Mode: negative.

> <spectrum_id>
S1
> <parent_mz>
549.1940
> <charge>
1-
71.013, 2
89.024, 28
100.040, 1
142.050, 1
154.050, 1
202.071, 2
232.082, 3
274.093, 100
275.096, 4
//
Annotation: The ion is C22H33N2O14-. Estimated probability 0.92. Eluted at 2.8 min. CE 35.
Assigned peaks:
274.093 = C11H16NO7-
89.024 = C3H5O3-

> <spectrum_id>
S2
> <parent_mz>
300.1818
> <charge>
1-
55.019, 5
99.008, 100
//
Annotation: Ion C15H26NO5-, likely [M-H]- of C15H27NO5; structure open. Estimated probability 0.97. Eluted at 3.0 min. CE 35.
Assigned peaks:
99.008 = C4H3O3-
55.019 = C3H3O-

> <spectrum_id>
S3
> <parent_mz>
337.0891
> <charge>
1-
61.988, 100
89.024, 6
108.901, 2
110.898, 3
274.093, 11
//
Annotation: Tentative composition C11H17N2O10-. Estimated probability 0.68. Eluted at 2.8 min. CE 35.
Assigned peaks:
89.024 = C3H5O3-

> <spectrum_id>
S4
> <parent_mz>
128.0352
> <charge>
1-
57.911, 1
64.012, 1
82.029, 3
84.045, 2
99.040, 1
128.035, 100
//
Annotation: The ion is C5H6NO3-. Estimated probability 1.00. Eluted at 3.0 min. CE 35.
Assigned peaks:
128.035 = C5H6NO3- (precursor)
84.045 = C4H6NO-
82.029 = C4H4NO-

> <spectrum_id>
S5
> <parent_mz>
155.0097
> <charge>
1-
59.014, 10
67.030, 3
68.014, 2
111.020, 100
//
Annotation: Ion C5H3N2O4-, likely [M-H]- of C5H4N2O4; structure open. Estimated probability 0.99. Eluted at 2.6 min. CE 35.
Assigned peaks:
111.020 = C4H3N2O2-
59.014 = C2H3O2-
Candidates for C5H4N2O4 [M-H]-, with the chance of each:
0.33 Orotic acid, O=C(O)c1cc(O)nc(O)n1
0.67 not listed

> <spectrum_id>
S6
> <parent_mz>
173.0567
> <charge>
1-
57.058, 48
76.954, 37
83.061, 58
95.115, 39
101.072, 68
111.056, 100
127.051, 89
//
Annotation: The ion is C6H9N2O4-. Estimated probability 0.98. Eluted at 3.2 min. CE 35.
Assigned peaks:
127.051 = C5H7N2O2-
111.056 = C5H7N2O-
101.072 = C4H9N2O-
83.061 = C4H7N2-

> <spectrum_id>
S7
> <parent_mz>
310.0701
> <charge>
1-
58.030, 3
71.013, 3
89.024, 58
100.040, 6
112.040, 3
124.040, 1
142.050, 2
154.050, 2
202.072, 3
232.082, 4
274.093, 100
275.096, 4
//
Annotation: Ion C11H17ClNO7-, likely [M+Cl]- of C11H17NO7; structure open. Estimated probability 0.90. Eluted at 2.8 min. CE 35.
Assigned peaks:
274.093 = C11H16NO7-
100.040 = C4H6NO2-
89.024 = C3H5O3-
Candidates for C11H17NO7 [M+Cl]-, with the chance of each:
0.48 CC(O)=NC1C2OCC(O2)C(O)C1OC(C)C(=O)O
0.03 CC(=O)NC1C2COC(O2)C(O)C1OC(C)C(=O)O
0.49 not listed

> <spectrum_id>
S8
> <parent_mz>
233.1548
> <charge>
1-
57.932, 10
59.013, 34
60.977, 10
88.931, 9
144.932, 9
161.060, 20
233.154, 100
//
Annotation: The ion is C15H21O2-. Estimated probability 0.97. Eluted at 4.3 min. CE 35.
Assigned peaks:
233.154 = C15H21O2- (precursor)
161.060 = C10H9O2-
59.013 = C2H3O2-

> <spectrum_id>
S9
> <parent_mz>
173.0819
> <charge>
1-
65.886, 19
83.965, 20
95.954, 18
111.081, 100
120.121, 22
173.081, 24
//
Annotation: The ion is C8H13O4-. Estimated probability 1.00. Eluted at 3.7 min. CE 35.
Assigned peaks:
173.081 = C8H13O4- (precursor)
111.081 = C7H11O-

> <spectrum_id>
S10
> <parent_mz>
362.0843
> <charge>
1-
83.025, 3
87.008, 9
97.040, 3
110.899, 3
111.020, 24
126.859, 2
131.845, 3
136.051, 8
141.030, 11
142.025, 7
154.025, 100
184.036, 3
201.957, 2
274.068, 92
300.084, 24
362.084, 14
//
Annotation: Ion C12H16N3O10-, likely [M-H]- of C12H17N3O10; structure open. Estimated probability 0.92. Eluted at 3.0 min. CE 35.
Assigned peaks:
362.084 = C12H16N3O10- (precursor)
300.084 = C11H14N3O7-
274.068 = C9H12N3O7-
154.025 = C5H4N3O3-
142.025 = C4H4N3O3-
141.030 = C5H5N2O3-
136.051 = C6H6N3O-
111.020 = C4H3N2O2-
87.008 = C3H3O3-

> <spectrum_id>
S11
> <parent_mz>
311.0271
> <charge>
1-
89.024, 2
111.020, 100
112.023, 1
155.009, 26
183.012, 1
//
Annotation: The ion is C10H7N4O8-. Estimated probability 0.92. Eluted at 2.5 min. CE 35.
Assigned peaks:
155.009 = C5H3N2O4-
111.020 = C4H3N2O2-

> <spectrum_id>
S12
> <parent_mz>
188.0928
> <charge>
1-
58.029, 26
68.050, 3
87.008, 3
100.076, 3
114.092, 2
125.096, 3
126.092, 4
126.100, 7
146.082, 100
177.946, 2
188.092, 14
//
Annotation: Ion C8H14NO4-, likely [M-H]- of C8H15NO4; structure open. Likely class: Carboxylic acids and derivatives. Estimated probability 0.99. Eluted at 3.0 min. CE 35.
Assigned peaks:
188.092 = C8H14NO4- (precursor)
146.082 = C6H12NO3-
126.092 = C7H12NO-
58.029 = C2H4NO-

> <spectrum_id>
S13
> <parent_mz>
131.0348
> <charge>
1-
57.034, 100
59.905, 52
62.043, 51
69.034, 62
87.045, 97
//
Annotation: The ion is C5H7O4-. Estimated probability 1.00. Eluted at 3.0 min. CE 35.
Assigned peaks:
87.045 = C4H7O2-
69.034 = C4H5O-
57.034 = C3H5O-

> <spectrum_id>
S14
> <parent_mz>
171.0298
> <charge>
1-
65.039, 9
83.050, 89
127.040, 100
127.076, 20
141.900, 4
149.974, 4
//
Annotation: Ion C7H7O5-, likely [M-H]- of C7H8O5; structure open. Estimated probability 0.98. Eluted at 3.1 min. CE 35.
Assigned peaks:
127.040 = C6H7O3-
83.050 = C5H7O-
65.039 = C5H5-
Candidates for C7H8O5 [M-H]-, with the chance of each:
0.14 2-oxohept-4-enedioate, O=C(O)CC=CCC(=O)C(=O)O
0.09 2-methylidene-3-oxohexanedioic acid, C=C(C(=O)O)C(=O)CCC(=O)O
0.77 not listed

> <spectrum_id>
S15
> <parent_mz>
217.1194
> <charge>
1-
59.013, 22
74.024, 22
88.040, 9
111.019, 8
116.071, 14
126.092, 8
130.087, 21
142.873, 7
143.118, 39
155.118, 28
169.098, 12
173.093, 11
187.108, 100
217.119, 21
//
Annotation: The ion is C9H17N2O4-. Likely class: Carboxylic acids and derivatives. Estimated probability 1.00. Eluted at 3.0 min. CE 35.
Assigned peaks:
217.119 = C9H17N2O4- (precursor)
187.108 = C8H15N2O3-
173.093 = C7H13N2O3-
169.098 = C8H13N2O2-
155.118 = C8H15N2O-
143.118 = C7H15N2O-
130.087 = C6H12NO2-
126.092 = C7H12NO-
116.071 = C5H10NO2-
111.019 = C4H3N2O2-
88.040 = C3H6NO2-
74.024 = C2H4NO2-
59.013 = C2H3O2-

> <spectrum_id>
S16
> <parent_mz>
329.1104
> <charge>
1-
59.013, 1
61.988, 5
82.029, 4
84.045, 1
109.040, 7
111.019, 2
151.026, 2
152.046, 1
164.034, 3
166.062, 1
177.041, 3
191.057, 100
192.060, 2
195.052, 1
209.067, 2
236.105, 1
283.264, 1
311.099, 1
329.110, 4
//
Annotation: Best formula C12H18N4O7 as [M-H]-; not identified further. Eluted at 2.6 min. CE 35.
Assigned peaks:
329.110 = C12H17N4O7- (precursor)
191.057 = C8H7N4O2-
109.040 = C5H5N2O-
82.029 = C4H4NO-

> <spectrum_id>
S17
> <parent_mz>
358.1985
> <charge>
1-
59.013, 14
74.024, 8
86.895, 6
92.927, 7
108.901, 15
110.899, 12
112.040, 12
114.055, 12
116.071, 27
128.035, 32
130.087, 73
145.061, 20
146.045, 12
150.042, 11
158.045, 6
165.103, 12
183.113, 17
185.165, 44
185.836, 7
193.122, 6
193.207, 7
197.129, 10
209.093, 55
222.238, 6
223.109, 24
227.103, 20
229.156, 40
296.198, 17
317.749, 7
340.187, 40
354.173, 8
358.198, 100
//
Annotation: Ion C16H28N3O6-, likely [M-H]- of C16H29N3O6; structure open. Likely class: Carboxylic acids and derivatives. Estimated probability 0.98. Eluted at 4.6 min. CE 35.
Assigned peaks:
358.198 = C16H28N3O6- (precursor)
340.187 = C16H26N3O5-
296.198 = C15H26N3O3-
229.156 = C11H21N2O3-
227.103 = C10H15N2O4-
223.109 = C11H15N2O3-
209.093 = C10H13N2O3-
197.129 = C10H17N2O2-
193.122 = C12H17O2-
185.165 = C10H21N2O-
183.113 = C9H15N2O2-
165.103 = C9H13N2O-
158.045 = C6H8NO4-
146.045 = C5H8NO4-
145.061 = C5H9N2O3-
130.087 = C6H12NO2-
128.035 = C5H6NO3-
116.071 = C5H10NO2-
114.055 = C5H8NO2-
112.040 = C5H6NO2-
74.024 = C2H4NO2-
59.013 = C2H3O2-
Candidates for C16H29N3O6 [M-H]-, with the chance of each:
0.10 Glu-Val-Ile, CCC(C)C(NC(=O)C(NC(=O)C(N)CCC(=O)O)C(C)C)C(=O)O
0.10 Glu-Val-Leu, CC(C)CC(NC(=O)C(NC(=O)C(N)CCC(=O)O)C(C)C)C(=O)O
0.80 not listed

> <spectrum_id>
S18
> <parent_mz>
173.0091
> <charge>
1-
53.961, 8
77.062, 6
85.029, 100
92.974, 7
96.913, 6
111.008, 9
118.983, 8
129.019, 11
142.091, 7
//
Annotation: The ion is C6H5O6-. Likely class: Carboxylic acids and derivatives. Estimated probability 1.00. Eluted at 4.9 min. CE 35.
Assigned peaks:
129.019 = C5H5O4-
111.008 = C5H3O3-
85.029 = C4H5O2-

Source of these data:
Species: Vibrio cholerae
Instrument: Thermo Fusion Orbitrap
Method: hilic neg
Genotype: wild type
Strain: N16961 background
Material: bacterial cells
This injection: sample source: Bacterial origin
Dataset: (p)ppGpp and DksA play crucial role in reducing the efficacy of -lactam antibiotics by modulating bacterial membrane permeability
